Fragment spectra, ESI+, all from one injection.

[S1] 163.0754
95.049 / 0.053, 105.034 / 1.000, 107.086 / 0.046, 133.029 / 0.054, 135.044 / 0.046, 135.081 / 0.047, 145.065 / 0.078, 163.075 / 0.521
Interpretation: Composition C10H11O2+; not identified further. (p = 1.00). Retention time: 7.6 min.
Peak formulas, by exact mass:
163.075 precursor
145.065 C10H9O+
135.081 C9H11O+
135.044 C8H7O2+
133.029 C8H5O2+
107.086 C8H11+
105.034 C7H5O+
95.049 C6H7O+

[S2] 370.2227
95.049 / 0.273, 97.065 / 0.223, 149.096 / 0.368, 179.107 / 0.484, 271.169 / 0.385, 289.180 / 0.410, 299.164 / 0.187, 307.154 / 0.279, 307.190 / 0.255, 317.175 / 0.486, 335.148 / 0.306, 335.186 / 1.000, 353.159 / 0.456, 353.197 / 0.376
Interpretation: Likely formula C19H28O6 ([M+NH4]+, ion C19H32NO6+). (p = 0.91). Retention time: 7.6 min.
Peak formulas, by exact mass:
353.197 C19H29O6+
335.186 C19H27O5+
317.175 C19H25O4+
307.190 C18H27O4+
307.154 C17H23O5+
299.164 C19H23O3+
289.180 C18H25O3+
271.169 C18H23O2+
179.107 C11H15O2+
149.096 C10H13O+
97.065 C6H9O+
95.049 C6H7O+

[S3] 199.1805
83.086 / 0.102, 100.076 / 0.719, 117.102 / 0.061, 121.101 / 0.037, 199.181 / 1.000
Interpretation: Likely formula C11H22N2O ([M+H]+, ion C11H23N2O+). (p = 0.99). Retention time: 7.6 min.
Peak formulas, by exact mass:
199.181 precursor
121.101 C9H13+
117.102 C5H13N2O+
100.076 C5H10NO+
83.086 C6H11+

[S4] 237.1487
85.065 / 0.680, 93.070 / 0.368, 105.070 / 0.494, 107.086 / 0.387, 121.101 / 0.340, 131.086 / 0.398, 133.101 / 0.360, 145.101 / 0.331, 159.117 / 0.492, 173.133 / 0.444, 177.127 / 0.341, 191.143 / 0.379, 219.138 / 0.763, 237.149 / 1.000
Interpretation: Composition C14H21O3+; not identified further. (p = 0.99). Retention time: 7.6 min.
Peak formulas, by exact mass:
237.149 precursor
219.138 C14H19O2+
191.143 C13H19O+
177.127 C12H17O+
173.133 C13H17+
159.117 C12H15+
145.101 C11H13+
133.101 C10H13+
131.086 C10H11+
121.101 C9H13+
107.086 C8H11+
105.070 C8H9+
93.070 C7H9+
85.065 C5H9O+

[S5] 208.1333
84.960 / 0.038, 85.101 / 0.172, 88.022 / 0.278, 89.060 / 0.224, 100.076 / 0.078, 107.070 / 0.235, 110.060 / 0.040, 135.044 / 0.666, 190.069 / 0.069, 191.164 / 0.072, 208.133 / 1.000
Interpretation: Composition C12H18NO2+; not identified further. (p = 1.00). Retention time: 7.6 min.
Peak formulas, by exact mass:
208.133 precursor
135.044 C8H7O2+
110.060 C6H8NO+
100.076 C5H10NO+
85.101 C6H13+

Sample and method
Source given for the study: environmental samples
Mass spectrometer: Q Exactive
Study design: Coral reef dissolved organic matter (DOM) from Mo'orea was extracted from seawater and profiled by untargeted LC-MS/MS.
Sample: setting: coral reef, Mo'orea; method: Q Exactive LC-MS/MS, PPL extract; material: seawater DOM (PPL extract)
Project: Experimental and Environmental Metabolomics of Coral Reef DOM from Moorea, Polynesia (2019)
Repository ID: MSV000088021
